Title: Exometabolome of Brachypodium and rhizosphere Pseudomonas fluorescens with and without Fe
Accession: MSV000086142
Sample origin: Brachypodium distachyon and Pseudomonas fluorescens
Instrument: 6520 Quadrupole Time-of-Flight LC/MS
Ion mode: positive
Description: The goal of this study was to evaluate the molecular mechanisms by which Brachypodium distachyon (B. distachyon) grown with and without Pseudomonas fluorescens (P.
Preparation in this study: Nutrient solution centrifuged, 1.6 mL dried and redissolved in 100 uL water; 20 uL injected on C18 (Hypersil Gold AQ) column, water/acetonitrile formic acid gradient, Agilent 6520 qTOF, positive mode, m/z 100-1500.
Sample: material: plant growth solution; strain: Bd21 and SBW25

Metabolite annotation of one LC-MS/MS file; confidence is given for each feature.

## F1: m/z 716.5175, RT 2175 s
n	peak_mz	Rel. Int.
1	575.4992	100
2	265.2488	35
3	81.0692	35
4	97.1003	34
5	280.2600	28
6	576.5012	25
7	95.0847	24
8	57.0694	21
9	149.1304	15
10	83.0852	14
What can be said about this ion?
[M+H]+ of PE 34:2, C39H74NO8P (rule-based lipid annotation). Sum composition; the individual chains are not resolved.
Peaks: m/z 57.0694 C4H9+; m/z 81.0692 C6H9+; m/z 83.0852 C6H11+; m/z 95.0847 C7H11+; m/z 97.1003 C7H13+; m/z 149.1304 C11H17+; m/z 265.2488 C18H33O+; m/z 280.2600 C18H34NO+; m/z 575.4992 C37H67O4+ (C2H8NO4P lost)

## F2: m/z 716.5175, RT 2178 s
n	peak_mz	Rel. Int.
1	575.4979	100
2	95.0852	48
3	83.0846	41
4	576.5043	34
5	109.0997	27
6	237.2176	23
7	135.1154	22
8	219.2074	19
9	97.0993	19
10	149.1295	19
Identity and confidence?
Fragments are those of a phosphatidylethanolamine. Mass fits PE 34:2, C39H74NO8P, as [M+H]+.
Peaks: m/z 83.0846 C6H11+; m/z 95.0852 C7H11+; m/z 97.0993 C7H13+; m/z 109.0997 C8H13+; m/z 135.1154 C10H15+; m/z 219.2074 C16H27+; m/z 575.4979 C37H67O4+ (C2H8NO4P lost)

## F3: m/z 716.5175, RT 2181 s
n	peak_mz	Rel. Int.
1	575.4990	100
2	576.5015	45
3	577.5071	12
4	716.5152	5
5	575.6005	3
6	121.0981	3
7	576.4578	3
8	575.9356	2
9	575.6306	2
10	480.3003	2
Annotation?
[M+H]+ of PE 34:2, C39H74NO8P (rule-based lipid annotation). Only the total of carbons and double bonds is known.
Peaks: m/z 575.4990 C37H67O4+ (C2H8NO4P lost); m/z 716.5152 precursor

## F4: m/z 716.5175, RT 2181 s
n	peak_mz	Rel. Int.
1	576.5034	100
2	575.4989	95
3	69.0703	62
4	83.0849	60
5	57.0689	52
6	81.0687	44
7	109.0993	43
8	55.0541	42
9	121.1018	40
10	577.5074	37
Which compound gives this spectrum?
Fragments are those of a phosphatidylethanolamine. Mass fits PE 34:2, C39H74NO8P, as [M+H]+. Only the total of carbons and double bonds is known.
Peaks: m/z 55.0541 C4H7+; m/z 57.0689 C4H9+; m/z 69.0703 C5H9+; m/z 81.0687 C6H9+; m/z 83.0849 C6H11+; m/z 109.0993 C8H13+; m/z 575.4989 C37H67O4+ (C2H8NO4P lost); m/z 576.5034 C33H71NO4P+ (C6H4O4 lost)

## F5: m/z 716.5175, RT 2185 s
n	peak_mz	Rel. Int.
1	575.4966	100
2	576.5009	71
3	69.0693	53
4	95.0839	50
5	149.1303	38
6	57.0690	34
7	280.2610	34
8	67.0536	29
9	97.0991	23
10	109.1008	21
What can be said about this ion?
phosphatidylethanolamine; PE 34:2; C39H74NO8P; [M+H]+. Only the total of carbons and double bonds is known.
Peaks: m/z 57.0690 C4H9+; m/z 67.0536 C5H7+; m/z 69.0693 C5H9+; m/z 95.0839 C7H11+; m/z 109.1008 C8H13+; m/z 149.1303 C11H17+; m/z 280.2610 C18H34NO+; m/z 575.4966 C37H67O4+ (C2H8NO4P lost)

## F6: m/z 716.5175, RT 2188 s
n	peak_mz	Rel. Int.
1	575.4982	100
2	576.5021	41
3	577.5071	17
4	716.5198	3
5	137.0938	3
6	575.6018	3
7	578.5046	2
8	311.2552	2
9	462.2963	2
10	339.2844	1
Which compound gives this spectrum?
PE 34:2, C39H74NO8P, [M+H]+; phosphatidylethanolamine by its class-specific fragments. Sum composition; the individual chains are not resolved.
Peaks: m/z 575.4982 C37H67O4+ (C2H8NO4P lost); m/z 716.5198 precursor

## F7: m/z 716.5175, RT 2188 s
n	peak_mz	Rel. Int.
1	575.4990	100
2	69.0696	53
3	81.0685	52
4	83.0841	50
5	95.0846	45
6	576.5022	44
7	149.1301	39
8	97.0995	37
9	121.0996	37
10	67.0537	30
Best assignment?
Lipid: PE 34:2 (C39H74NO8P, [M+H]+).
Peaks: m/z 67.0537 C5H7+; m/z 69.0696 C5H9+; m/z 81.0685 C6H9+; m/z 83.0841 C6H11+; m/z 95.0846 C7H11+; m/z 97.0995 C7H13+; m/z 121.0996 C9H13+; m/z 575.4990 C37H67O4+ (C2H8NO4P lost)

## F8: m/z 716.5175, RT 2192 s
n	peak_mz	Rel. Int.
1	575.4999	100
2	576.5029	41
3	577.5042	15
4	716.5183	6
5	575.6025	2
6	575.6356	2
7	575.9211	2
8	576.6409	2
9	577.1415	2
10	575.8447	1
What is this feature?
PE 34:2, C39H74NO8P, [M+H]+; phosphatidylethanolamine by its class-specific fragments. Sum composition; the individual chains are not resolved.
Peaks: m/z 575.4999 C37H67O4+ (C2H8NO4P lost); m/z 716.5183 precursor

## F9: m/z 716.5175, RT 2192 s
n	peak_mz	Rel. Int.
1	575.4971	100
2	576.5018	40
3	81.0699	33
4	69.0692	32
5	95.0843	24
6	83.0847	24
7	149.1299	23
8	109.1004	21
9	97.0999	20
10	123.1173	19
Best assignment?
PE 34:2, C39H74NO8P, [M+H]+; phosphatidylethanolamine by its class-specific fragments.
Peaks: m/z 69.0692 C5H9+; m/z 81.0699 C6H9+; m/z 83.0847 C6H11+; m/z 95.0843 C7H11+; m/z 97.0999 C7H13+; m/z 109.1004 C8H13+; m/z 575.4971 C37H67O4+ (C2H8NO4P lost)

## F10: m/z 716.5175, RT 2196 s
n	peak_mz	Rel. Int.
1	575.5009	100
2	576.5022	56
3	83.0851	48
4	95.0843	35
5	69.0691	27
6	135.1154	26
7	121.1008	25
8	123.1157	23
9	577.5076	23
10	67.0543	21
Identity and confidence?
PE 34:2, C39H74NO8P, [M+H]+; phosphatidylethanolamine by its class-specific fragments. Sum composition; the individual chains are not resolved.
Peaks: m/z 67.0543 C5H7+; m/z 69.0691 C5H9+; m/z 83.0851 C6H11+; m/z 95.0843 C7H11+; m/z 121.1008 C9H13+; m/z 123.1157 C9H15+; m/z 135.1154 C10H15+; m/z 575.5009 C37H67O4+ (C2H8NO4P lost)

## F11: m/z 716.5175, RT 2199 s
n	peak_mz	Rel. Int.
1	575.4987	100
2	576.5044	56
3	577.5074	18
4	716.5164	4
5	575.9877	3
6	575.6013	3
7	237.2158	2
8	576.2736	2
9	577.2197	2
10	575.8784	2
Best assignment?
phosphatidylethanolamine; PE 34:2; C39H74NO8P; [M+H]+. Only the total of carbons and double bonds is known.
Peaks: m/z 575.4987 C37H67O4+ (C2H8NO4P lost); m/z 576.5044 C33H71NO4P+ (C6H4O4 lost); m/z 716.5164 precursor

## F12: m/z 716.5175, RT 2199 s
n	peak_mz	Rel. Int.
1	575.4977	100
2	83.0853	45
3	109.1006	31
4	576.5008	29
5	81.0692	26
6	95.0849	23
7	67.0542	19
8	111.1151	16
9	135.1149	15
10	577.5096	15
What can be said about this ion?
Fragments are those of a phosphatidylethanolamine. Mass fits PE 34:2, C39H74NO8P, as [M+H]+. Sum composition; the individual chains are not resolved.
Peaks: m/z 67.0542 C5H7+; m/z 81.0692 C6H9+; m/z 83.0853 C6H11+; m/z 95.0849 C7H11+; m/z 109.1006 C8H13+; m/z 111.1151 C8H15+; m/z 135.1149 C10H15+; m/z 575.4977 C37H67O4+ (C2H8NO4P lost)

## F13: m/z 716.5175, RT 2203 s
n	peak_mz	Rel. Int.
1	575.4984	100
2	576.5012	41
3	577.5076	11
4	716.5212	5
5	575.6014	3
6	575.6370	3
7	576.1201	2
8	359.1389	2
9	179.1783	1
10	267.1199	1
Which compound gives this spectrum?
phosphatidylethanolamine; PE 34:2; C39H74NO8P; [M+H]+. Only the total of carbons and double bonds is known.
Peaks: m/z 575.4984 C37H67O4+ (C2H8NO4P lost); m/z 716.5212 precursor

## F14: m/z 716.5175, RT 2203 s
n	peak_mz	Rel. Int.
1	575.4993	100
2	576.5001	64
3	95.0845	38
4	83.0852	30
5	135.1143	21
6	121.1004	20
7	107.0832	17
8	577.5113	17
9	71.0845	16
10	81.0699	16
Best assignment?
[M+H]+ of PE 34:2, C39H74NO8P (rule-based lipid annotation). Only the total of carbons and double bonds is known.
Peaks: m/z 71.0845 C5H11+; m/z 81.0699 C6H9+; m/z 83.0852 C6H11+; m/z 95.0845 C7H11+; m/z 121.1004 C9H13+; m/z 575.4993 C37H67O4+ (C2H8NO4P lost); m/z 577.5113 C37H69O4+ (C2H6NO4P lost)

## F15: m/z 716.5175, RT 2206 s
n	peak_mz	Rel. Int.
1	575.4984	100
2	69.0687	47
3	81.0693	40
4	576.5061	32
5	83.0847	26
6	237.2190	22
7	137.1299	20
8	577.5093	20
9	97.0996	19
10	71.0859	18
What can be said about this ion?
PE 34:2, C39H74NO8P, [M+H]+; phosphatidylethanolamine by its class-specific fragments. Sum composition; the individual chains are not resolved.
Peaks: m/z 69.0687 C5H9+; m/z 71.0859 C5H11+; m/z 81.0693 C6H9+; m/z 83.0847 C6H11+; m/z 97.0996 C7H13+; m/z 237.2190 C16H29O+; m/z 575.4984 C37H67O4+ (C2H8NO4P lost); m/z 576.5061 C33H71NO4P+ (C6H4O4 lost)

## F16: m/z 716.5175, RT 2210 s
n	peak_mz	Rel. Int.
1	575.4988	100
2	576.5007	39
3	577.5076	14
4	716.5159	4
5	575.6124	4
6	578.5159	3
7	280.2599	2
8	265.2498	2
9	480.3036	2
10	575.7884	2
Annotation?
phosphatidylethanolamine; PE 34:2; C39H74NO8P; [M+H]+. Sum composition; the individual chains are not resolved.
Peaks: m/z 575.4988 C37H67O4+ (C2H8NO4P lost); m/z 716.5159 precursor

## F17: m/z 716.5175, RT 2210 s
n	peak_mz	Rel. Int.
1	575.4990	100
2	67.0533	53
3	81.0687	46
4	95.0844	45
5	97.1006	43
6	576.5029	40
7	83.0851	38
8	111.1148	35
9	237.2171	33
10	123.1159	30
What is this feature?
Fragments are those of a phosphatidylethanolamine. Mass fits PE 34:2, C39H74NO8P, as [M+H]+.
Peaks: m/z 67.0533 C5H7+; m/z 81.0687 C6H9+; m/z 83.0851 C6H11+; m/z 95.0844 C7H11+; m/z 97.1006 C7H13+; m/z 111.1148 C8H15+; m/z 123.1159 C9H15+; m/z 575.4990 C37H67O4+ (C2H8NO4P lost)

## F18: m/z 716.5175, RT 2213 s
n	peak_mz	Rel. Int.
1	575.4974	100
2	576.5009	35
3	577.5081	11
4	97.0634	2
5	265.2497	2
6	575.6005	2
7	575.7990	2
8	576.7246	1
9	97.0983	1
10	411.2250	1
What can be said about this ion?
[M+H]+ of PE 34:2, C39H74NO8P (rule-based lipid annotation).
Peaks: m/z 575.4974 C37H67O4+ (C2H8NO4P lost)

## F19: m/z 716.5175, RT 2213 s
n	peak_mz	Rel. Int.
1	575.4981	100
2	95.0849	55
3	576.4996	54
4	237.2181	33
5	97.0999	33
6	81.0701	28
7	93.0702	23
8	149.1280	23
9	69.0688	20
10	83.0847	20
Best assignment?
Lipid: PE 34:2 (C39H74NO8P, [M+H]+).
Peaks: m/z 69.0688 C5H9+; m/z 81.0701 C6H9+; m/z 83.0847 C6H11+; m/z 95.0849 C7H11+; m/z 97.0999 C7H13+; m/z 237.2181 C16H29O+; m/z 575.4981 C37H67O4+ (C2H8NO4P lost)

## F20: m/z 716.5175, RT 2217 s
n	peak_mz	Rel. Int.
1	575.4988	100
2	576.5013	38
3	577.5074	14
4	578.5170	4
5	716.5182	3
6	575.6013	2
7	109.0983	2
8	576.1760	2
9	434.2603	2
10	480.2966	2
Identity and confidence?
Level 3: PE 34:2 | C39H74NO8P | [M+H]+. Sum composition; the individual chains are not resolved.
Peaks: m/z 575.4988 C37H67O4+ (C2H8NO4P lost); m/z 716.5182 precursor

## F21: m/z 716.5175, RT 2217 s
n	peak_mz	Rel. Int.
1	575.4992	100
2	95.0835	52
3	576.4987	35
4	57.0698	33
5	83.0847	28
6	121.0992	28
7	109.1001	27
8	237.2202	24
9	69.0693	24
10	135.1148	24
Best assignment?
[M+H]+ of PE 34:2, C39H74NO8P (rule-based lipid annotation). Only the total of carbons and double bonds is known.
Peaks: m/z 57.0698 C4H9+; m/z 69.0693 C5H9+; m/z 83.0847 C6H11+; m/z 109.1001 C8H13+; m/z 121.0992 C9H13+; m/z 135.1148 C10H15+; m/z 237.2202 C16H29O+; m/z 575.4992 C37H67O4+ (C2H8NO4P lost)

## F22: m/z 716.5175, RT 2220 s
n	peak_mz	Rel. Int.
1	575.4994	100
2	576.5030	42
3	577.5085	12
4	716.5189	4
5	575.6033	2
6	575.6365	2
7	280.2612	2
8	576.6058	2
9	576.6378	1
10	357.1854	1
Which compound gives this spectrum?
[M+H]+ of PE 34:2, C39H74NO8P (rule-based lipid annotation).
Peaks: m/z 575.4994 C37H67O4+ (C2H8NO4P lost); m/z 716.5189 precursor

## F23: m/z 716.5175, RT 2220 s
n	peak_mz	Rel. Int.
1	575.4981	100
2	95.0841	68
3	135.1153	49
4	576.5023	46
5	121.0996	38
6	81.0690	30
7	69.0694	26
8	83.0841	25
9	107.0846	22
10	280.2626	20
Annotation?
Level 3: PE 34:2 | C39H74NO8P | [M+H]+. Sum composition; the individual chains are not resolved.
Peaks: m/z 69.0694 C5H9+; m/z 81.0690 C6H9+; m/z 83.0841 C6H11+; m/z 95.0841 C7H11+; m/z 107.0846 C8H11+; m/z 121.0996 C9H13+; m/z 135.1153 C10H15+; m/z 280.2626 C18H34NO+; m/z 575.4981 C37H67O4+ (C2H8NO4P lost)

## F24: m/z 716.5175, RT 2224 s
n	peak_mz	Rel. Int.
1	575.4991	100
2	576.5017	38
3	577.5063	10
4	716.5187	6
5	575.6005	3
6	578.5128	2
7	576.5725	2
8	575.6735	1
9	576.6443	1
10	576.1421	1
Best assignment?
[M+H]+ of PE 34:2, C39H74NO8P (rule-based lipid annotation). Only the total of carbons and double bonds is known.
Peaks: m/z 575.4991 C37H67O4+ (C2H8NO4P lost); m/z 716.5187 precursor

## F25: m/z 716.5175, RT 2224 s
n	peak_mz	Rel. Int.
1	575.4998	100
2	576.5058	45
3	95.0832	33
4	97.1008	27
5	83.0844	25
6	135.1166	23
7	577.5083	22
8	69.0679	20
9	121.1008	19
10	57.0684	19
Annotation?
Fragments are those of a phosphatidylethanolamine. Mass fits PE 34:2, C39H74NO8P, as [M+H]+.
Peaks: m/z 57.0684 C4H9+; m/z 83.0844 C6H11+; m/z 97.1008 C7H13+; m/z 121.1008 C9H13+; m/z 135.1166 C10H15+; m/z 575.4998 C37H67O4+ (C2H8NO4P lost)

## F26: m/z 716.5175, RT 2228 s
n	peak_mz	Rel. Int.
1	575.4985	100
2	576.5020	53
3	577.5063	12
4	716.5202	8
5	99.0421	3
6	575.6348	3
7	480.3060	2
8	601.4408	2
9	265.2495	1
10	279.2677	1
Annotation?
PE 34:2, C39H74NO8P, [M+H]+; phosphatidylethanolamine by its class-specific fragments. Only the total of carbons and double bonds is known.
Peaks: m/z 575.4985 C37H67O4+ (C2H8NO4P lost); m/z 716.5202 precursor

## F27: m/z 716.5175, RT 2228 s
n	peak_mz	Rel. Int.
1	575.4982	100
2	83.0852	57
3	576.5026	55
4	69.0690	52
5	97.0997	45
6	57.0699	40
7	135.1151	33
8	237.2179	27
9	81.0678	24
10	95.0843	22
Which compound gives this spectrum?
Level 3: PE 34:2 | C39H74NO8P | [M+H]+. Only the total of carbons and double bonds is known.
Peaks: m/z 57.0699 C4H9+; m/z 69.0690 C5H9+; m/z 83.0852 C6H11+; m/z 95.0843 C7H11+; m/z 97.0997 C7H13+; m/z 135.1151 C10H15+; m/z 237.2179 C16H29O+; m/z 575.4982 C37H67O4+ (C2H8NO4P lost); m/z 576.5026 C37H68O4+•

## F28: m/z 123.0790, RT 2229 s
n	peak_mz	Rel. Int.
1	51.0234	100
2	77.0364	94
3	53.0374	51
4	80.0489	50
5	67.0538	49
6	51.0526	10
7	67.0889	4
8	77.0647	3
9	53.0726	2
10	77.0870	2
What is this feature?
C8H11O+; most likely C8H10O as [M+H]+. No structure assigned.
Peaks: m/z 51.0234 C4H3+ (C4H8O lost); m/z 53.0374 C4H5+ (C4H6O lost); m/z 67.0538 C5H7+ (C3H4O lost)

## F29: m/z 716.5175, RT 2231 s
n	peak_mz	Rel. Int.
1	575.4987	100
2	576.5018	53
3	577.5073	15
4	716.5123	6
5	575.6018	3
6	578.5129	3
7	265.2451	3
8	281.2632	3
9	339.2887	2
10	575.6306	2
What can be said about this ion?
Lipid: PE 34:2 (C39H74NO8P, [M+H]+). Sum composition; the individual chains are not resolved.
Peaks: m/z 575.4987 C37H67O4+ (C2H8NO4P lost); m/z 716.5123 precursor

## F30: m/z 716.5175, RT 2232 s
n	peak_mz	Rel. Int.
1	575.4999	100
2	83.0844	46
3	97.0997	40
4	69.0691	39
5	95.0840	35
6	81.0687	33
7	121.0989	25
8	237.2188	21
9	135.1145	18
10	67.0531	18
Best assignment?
Fragments are those of a phosphatidylethanolamine. Mass fits PE 34:2, C39H74NO8P, as [M+H]+.
Peaks: m/z 67.0531 C5H7+; m/z 69.0691 C5H9+; m/z 81.0687 C6H9+; m/z 83.0844 C6H11+; m/z 95.0840 C7H11+; m/z 97.0997 C7H13+; m/z 237.2188 C16H29O+; m/z 575.4999 C37H67O4+ (C2H8NO4P lost)

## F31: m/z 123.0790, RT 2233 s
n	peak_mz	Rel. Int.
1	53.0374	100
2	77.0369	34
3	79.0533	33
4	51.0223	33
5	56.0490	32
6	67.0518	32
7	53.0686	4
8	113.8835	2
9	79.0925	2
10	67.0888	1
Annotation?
C8H11O+; most likely C8H10O as [M+H]+. No structure assigned.
Peaks: m/z 51.0223 C4H3+ (C4H8O lost); m/z 53.0374 C4H5+ (C4H6O lost); m/z 77.0369 C6H5+ (C2H6O lost); m/z 79.0533 C6H7+ (C2H4O lost)

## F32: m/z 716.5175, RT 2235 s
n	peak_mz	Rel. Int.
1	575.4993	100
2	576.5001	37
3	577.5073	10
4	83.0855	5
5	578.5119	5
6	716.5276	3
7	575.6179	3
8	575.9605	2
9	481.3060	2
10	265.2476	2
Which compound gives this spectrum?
[M+H]+ of PE 34:2, C39H74NO8P (rule-based lipid annotation). Sum composition; the individual chains are not resolved.
Peaks: m/z 83.0855 C6H11+; m/z 575.4993 C37H67O4+ (C2H8NO4P lost)

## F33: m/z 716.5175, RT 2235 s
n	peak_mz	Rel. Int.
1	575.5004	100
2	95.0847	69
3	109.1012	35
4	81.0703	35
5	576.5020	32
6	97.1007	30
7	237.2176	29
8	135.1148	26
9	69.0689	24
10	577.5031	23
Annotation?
PE 34:2, C39H74NO8P, [M+H]+; phosphatidylethanolamine by its class-specific fragments.
Peaks: m/z 69.0689 C5H9+; m/z 95.0847 C7H11+; m/z 97.1007 C7H13+; m/z 109.1012 C8H13+; m/z 135.1148 C10H15+; m/z 575.5004 C37H67O4+ (C2H8NO4P lost)

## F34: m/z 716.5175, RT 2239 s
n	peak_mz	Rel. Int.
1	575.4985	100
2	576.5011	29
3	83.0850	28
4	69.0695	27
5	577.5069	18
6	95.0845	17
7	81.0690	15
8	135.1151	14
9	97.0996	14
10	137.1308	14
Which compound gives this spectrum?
Fragments are those of a phosphatidylethanolamine. Mass fits PE 34:2, C39H74NO8P, as [M+H]+. Sum composition; the individual chains are not resolved.
Peaks: m/z 69.0695 C5H9+; m/z 81.0690 C6H9+; m/z 83.0850 C6H11+; m/z 95.0845 C7H11+; m/z 97.0996 C7H13+; m/z 135.1151 C10H15+; m/z 137.1308 C10H17+; m/z 575.4985 C37H67O4+ (C2H8NO4P lost)

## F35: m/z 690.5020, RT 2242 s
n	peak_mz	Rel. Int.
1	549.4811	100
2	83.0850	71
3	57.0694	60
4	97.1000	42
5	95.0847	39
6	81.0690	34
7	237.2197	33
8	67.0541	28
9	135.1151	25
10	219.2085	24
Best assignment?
PE 32:1, C37H72NO8P, [M+H]+; phosphatidylethanolamine by its class-specific fragments. Sum composition; the individual chains are not resolved.
Peaks: m/z 57.0694 C4H9+; m/z 67.0541 C5H7+; m/z 81.0690 C6H9+; m/z 83.0850 C6H11+; m/z 95.0847 C7H11+; m/z 97.1000 C7H13+; m/z 135.1151 C10H15+; m/z 219.2085 C16H27+; m/z 237.2197 C16H29O+; m/z 549.4811 C35H65O4+ (C2H8NO4P lost)

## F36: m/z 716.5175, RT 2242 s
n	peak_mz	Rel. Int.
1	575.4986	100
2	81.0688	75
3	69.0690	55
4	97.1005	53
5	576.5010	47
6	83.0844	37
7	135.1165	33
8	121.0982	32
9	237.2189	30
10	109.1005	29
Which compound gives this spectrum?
phosphatidylethanolamine; PE 34:2; C39H74NO8P; [M+H]+.
Peaks: m/z 69.0690 C5H9+; m/z 81.0688 C6H9+; m/z 83.0844 C6H11+; m/z 97.1005 C7H13+; m/z 109.1005 C8H13+; m/z 135.1165 C10H15+; m/z 237.2189 C16H29O+; m/z 575.4986 C37H67O4+ (C2H8NO4P lost)

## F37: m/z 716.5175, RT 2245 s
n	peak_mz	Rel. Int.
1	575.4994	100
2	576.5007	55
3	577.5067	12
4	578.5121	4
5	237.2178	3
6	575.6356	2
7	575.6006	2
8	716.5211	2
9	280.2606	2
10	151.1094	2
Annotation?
PE 34:2, C39H74NO8P, [M+H]+; phosphatidylethanolamine by its class-specific fragments. Sum composition; the individual chains are not resolved.
Peaks: m/z 575.4994 C37H67O4+ (C2H8NO4P lost); m/z 716.5211 precursor

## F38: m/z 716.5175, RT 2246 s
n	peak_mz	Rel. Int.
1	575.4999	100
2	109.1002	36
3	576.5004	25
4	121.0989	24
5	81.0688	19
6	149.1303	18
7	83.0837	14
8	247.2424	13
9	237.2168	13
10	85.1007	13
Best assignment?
Level 3: PE 34:2 | C39H74NO8P | [M+H]+.
Peaks: m/z 81.0688 C6H9+; m/z 85.1007 C6H13+; m/z 109.1002 C8H13+; m/z 149.1303 C11H17+; m/z 575.4999 C37H67O4+ (C2H8NO4P lost)
